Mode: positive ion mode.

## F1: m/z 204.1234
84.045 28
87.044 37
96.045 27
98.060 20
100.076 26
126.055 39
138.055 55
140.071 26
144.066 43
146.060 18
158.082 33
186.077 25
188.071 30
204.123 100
Composition C9H18NO4+; not identified further. Estimated probability 0.90. tR 722 s. Energy setting: 53.
Fragment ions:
84.045: C4H6NO+
87.044: C4H7O2+
96.045: C5H6NO+
98.060: C5H8NO+
100.076: C5H10NO+
126.055: C6H8NO2+ loss of C3H10O2
138.055: C7H8NO2+ loss of C2H10O2
140.071: C7H10NO2+ loss of C2H8O2
144.066: C6H10NO3+ loss of C3H8O
158.082: C7H12NO3+ loss of C2H6O
204.123: precursor

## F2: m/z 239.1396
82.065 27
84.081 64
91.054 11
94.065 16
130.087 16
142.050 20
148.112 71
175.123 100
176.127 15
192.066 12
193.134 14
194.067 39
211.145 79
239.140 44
Ion formula probably C12H19N2O3+. Class: Carboxylic acids and derivatives. Estimated probability 0.82. tR 722 s. Energy setting: 53.
Fragment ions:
82.065: C5H8N+
84.081: C5H10N+
91.054: C7H7+
94.065: C6H8N+
130.087: C6H12NO2+
142.050: C6H8NO3+ loss of C6H11N
148.112: C10H14N+ loss of C2H5NO3
175.123: C11H15N2+ loss of CH2O2 + H2O
193.134: C11H17N2O+ loss of CH2O2
211.145: C11H19N2O2+ loss of CO
239.140: precursor
Chance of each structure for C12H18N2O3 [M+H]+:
19% 2-amino-6-(2-formyl-5-methylpyrrol-1-yl)hexanoic acid, Cc1ccc(C=O)n1CCCCC(N)C(=O)O (in silico)
81% none of these

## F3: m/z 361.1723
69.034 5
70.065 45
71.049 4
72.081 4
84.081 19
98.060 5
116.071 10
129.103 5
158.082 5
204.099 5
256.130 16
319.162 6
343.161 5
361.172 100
C14H25N4O7+; most likely C14H24N4O7 as [M+H]+. No structure assigned. Estimated probability 0.83. tR 723 s. Energy setting: 53.
Fragment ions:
69.034: C4H5O+
70.065: C4H8N+
71.049: C4H7O+
72.081: C4H10N+
84.081: C5H10N+
98.060: C5H8NO+
116.071: C5H10NO2+
129.103: C6H13N2O+
158.082: C7H12NO3+
204.099: C7H14N3O4+
256.130: C11H18N3O4+
319.162: C12H23N4O6+ loss of C2H2O
343.161: C14H23N4O6+ loss of H2O
361.172: precursor
Chance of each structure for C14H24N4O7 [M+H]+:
20% CC(=O)NC(CCCN=C1NC(=O)C(CC(O)C(O)CO)N1)C(=O)O (in silico)
80% none of these

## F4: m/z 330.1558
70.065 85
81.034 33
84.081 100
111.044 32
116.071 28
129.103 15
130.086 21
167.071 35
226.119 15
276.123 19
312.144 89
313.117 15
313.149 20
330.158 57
No annotation. tR 723 s. Energy setting: 53.

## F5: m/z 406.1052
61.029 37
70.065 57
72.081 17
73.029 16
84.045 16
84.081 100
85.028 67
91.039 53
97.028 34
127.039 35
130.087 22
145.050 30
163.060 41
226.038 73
Ion C16H19F3N3O4S+; neutral C16H18F3N3O4S, RDBE 8; structure open. tR 723 s. Energy setting: 53.
Fragment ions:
61.029: C2H5O2+
70.065: C4H8N+
72.081: C4H10N+
73.029: C3H5O2+
84.045: C4H6NO+
84.081: C5H10N+
85.028: C4H5O2+
91.039: C3H7O3+
97.028: C5H5O2+
130.087: C6H12NO2+
145.050: C6H9O4+

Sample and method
Organism listed for the study: Mus musculus
Instrument: Thermo Q Exactive Orbitrap
Preparation in this study: Stool homogenized in 50% acetonitrile, extracted with cold methanol containing labelled internal standards; 10 uL injected on HILIC (ZIC-pHILIC) LC-MS, Q Exactive Orbitrap, full scan with polarity switching, 85-1275 m/z; IDEOM processing.
Study design: Germ-free NOD mice were colonized with stool microbiota from human trial participants who did or did not respond to short-chain fatty acid biotherapy. Stool metabolomes of the pups were compared between mice receiving responder and non-responder microbiota.
Sample: material: Feces; chromatography: HILIC; Merck SeQuant ZIC-pHILIC (150 x 2.1mm,5um)
Study: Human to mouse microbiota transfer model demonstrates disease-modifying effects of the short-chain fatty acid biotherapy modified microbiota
